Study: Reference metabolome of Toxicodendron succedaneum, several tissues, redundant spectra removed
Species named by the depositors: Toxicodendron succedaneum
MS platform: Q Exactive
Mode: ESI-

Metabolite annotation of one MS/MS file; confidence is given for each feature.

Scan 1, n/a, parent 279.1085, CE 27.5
- >25%: 59.014 [C2H3O2-] / 71.014 [C3H3O2-] / 89.024 [C3H5O3-] / 117.056 [C5H9O3-] / 279.108 [C11H19O8- (precursor)]
- <25%: 58.006 / 71.050 [C4H7O-] / 85.030 [C4H5O2-] / 95.014 [C5H3O2-] / 99.045 [C5H7O2-] / 101.024 [C4H5O3-] / 113.025 [C5H5O3-] / 119.035 [C4H7O4-] / 179.056 [C6H11O6-]
Which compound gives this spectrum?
C11H19O8-; most likely C11H20O8 as [M-H]-. No structure assigned. Confidence 0.98.

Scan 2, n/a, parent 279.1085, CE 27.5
- >25%: 59.014 [C2H3O2-] / 71.014 [C3H3O2-] / 89.024 [C3H5O3-] / 101.024 [C4H5O3-] / 117.056 [C5H9O3-] / 279.109 [C11H19O8- (precursor)]
- <25%: 71.050 [C4H7O-] / 85.030 [C4H5O2-] / 95.014 / 99.045 [C5H7O2-] / 113.025 [C5H5O3-] / 119.035 [C4H7O4-] / 143.035 / 179.056 [C6H11O6-]
Best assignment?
C11H19O8-; most likely C11H20O8 as [M-H]-. No structure assigned. Confidence 0.98.

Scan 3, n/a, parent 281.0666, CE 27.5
- >25%: 93.035 [C6H5O-] / 137.024 [C7H5O3-]
- <25%: 59.014 [C2H3O2-] / 71.014 / 94.038 / 96.960 / 138.028 / 151.040
Annotation?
C13H13O7-; most likely C13H14O7 as [M-H]-. No structure assigned. Confidence 0.95.

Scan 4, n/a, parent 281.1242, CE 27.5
- >25%: 59.014 [C2H3O2-] / 71.014 [C3H3O2-] / 85.029 [C4H5O2-] / 89.024 [C3H5O3-] / 101.024 [C4H5O3-] / 113.024 [C5H5O3-] / 161.045 [C6H9O5-] / 281.124 [C11H21O8- (precursor)]
- <25%: 73.029 [C3H5O2-] / 83.014 [C4H3O2-] / 119.035 [C4H7O4-] / 119.072 [C5H11O3-] / 150.042 / 161.024
What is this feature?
The ion is C11H21O8-. Confidence 1.00.

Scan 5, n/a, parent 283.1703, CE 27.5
- >25%: 107.050 [C7H7O-] / 163.113 [C11H15O-] / 283.170 [C19H23O2- (precursor)]
- <25%: 108.053 / 164.116
Which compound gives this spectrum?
C19H23O2-; most likely C19H24O2 as [M-H]-. No structure assigned. Confidence 0.99.
Candidates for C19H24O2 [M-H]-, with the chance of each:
Cc1ccc(O)c(Cc2cc(C)cc(C(C)(C)C)c2O)c1, p=0.47
none of these, p=0.53

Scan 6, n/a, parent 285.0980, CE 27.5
- >25%: 121.030 [C7H5O2-] / 123.045 [C7H7O2-]
- <25%: 59.014 [C2H3O2-] / 71.014 [C3H3O2-] / 85.029 / 93.035 [C6H5O-] / 101.024 / 124.048 / 285.098 [C13H17O7- (precursor)]
Annotation?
C13H17O7-; most likely C13H18O7 as [M-H]-. No structure assigned. Confidence 0.96.
Candidates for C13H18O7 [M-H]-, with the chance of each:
OCC1OC(OCc2cccc(O)c2)C(O)C(O)C1O, p=0.04
Gastrodin, OCc1ccc(OC2OC(CO)C(O)C(O)C2O)cc1, p=0.04
OCc1cccc(OC2C(O)OC(CO)C(O)C2O)c1, p=0.03
none of these, p=0.89

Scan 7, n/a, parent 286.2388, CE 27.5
- >25%: 286.239 [C16H32NO3- (precursor)]
- <25%: 52.039 / 59.014 [C2H3O2-] / 70.030 [C3H4NO-] / 74.061 [C3H8NO-] / 117.071 [C9H9-] / 118.051 [C4H8NO3-] / 240.233 [C15H30NO- loss of CH2O2] / 242.212 / 268.228 [C16H30NO2- loss of H2O]
Annotation?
The ion is C16H32NO3-. Confidence 1.00.

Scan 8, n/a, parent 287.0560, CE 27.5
- >25%: 125.024 [C6H5O3-] / 259.061 [C14H11O5- loss of CO] / 287.056 [C15H11O6- (precursor)]
- <25%: 57.034 [C3H5O-] / 65.003 [C4HO-] / 83.014 [C4H3O2-] / 107.014 / 151.004 / 152.011 / 160.007 / 177.055 / 178.999 / 201.056 [C12H9O3- loss of C3H2O3] / 243.066 [C14H11O4- loss of CO2]
What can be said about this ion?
C15H12O6, seen as [M-H]-. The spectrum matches Dihydrokaempferol, O=C1c2c(O)cc(O)cc2OC(c2ccc(O)cc2)C1O (MSI level 2). Alternative with the same formula: Maesopsin (O=C1c2c(O)cc(O)cc2OC1(O)Cc1ccc(O)cc1).

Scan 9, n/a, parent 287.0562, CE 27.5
- >25%: 125.024 [C6H5O3-] / 259.061 [C14H11O5- loss of CO] / 287.056 [C15H11O6- (precursor)]
- <25%: 57.035 [C3H5O-] / 65.003 [C4HO-] / 83.014 [C4H3O2-] / 151.004 / 152.011 [C7H4O4-•] / 173.061 [C11H9O2-] / 177.056 / 178.999 / 201.056 [C12H9O3- loss of C3H2O3] / 215.071 [C13H11O3- loss of C2O3] / 243.066 [C14H11O4- loss of CO2]
Identity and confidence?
C15H12O6, seen as [M-H]-. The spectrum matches Dihydrokaempferol, O=C1c2c(O)cc(O)cc2OC(c2ccc(O)cc2)C1O (MSI level 2). The spectrum does not separate it from Maesopsin (O=C1c2c(O)cc(O)cc2OC1(O)Cc1ccc(O)cc1).

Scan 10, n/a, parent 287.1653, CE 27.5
- >25%: 122.037 [C7H6O2-•] / 287.165 [C18H23O3- (precursor)]
- <25%: 108.022 [C6H4O2-•] / 123.045 [C7H7O2-] / 124.017 / 135.045 [C8H7O2-] / 136.017 [C7H4O3-•] / 148.053 / 149.061 [C9H9O2-] / 231.139 [C15H19O2- loss of C3H4O] / 243.138 / 259.170 [C17H23O2- loss of CO] / 260.173 / 269.155 [C18H21O2- loss of H2O]
Annotation?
C18H23O3-; most likely C18H24O3 as [M-H]-. No structure assigned. Confidence 0.99.

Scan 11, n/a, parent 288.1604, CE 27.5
- >25%: 134.025 [C7H4NO2-] / 136.040 [C7H6NO2-] / 288.160 [C17H22NO3- (precursor)]
- <25%: 81.035 [C5H5O-] / 92.051 / 93.034 [C6H5O-] / 108.046 [C6H6NO-] / 109.029 [C6H5O2-] / 135.033 [C7H5NO2-•] / 137.025 [C7H5O3-] / 137.044 / 148.040 / 149.049 / 176.035 [C9H6NO3-]
Best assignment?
C17H22NO3-; most likely C17H23NO3 as [M-H]-. No structure assigned. Confidence 0.97.

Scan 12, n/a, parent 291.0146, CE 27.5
- >25%: 291.015 [C13H7O8- (precursor)]
- <25%: 78.959 / 145.030 [C9H5O2-] / 173.024 / 177.019 [C9H5O4-] / 189.019 / 191.035 [C10H7O4- loss of C3O4] / 201.019 / 205.015 / 217.014 / 219.030 [C11H7O5- loss of C2O3] / 245.009 / 247.025 [C12H7O6- loss of CO2] / 273.004
What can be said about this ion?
The ion is C13H7O8-. Confidence 1.00.
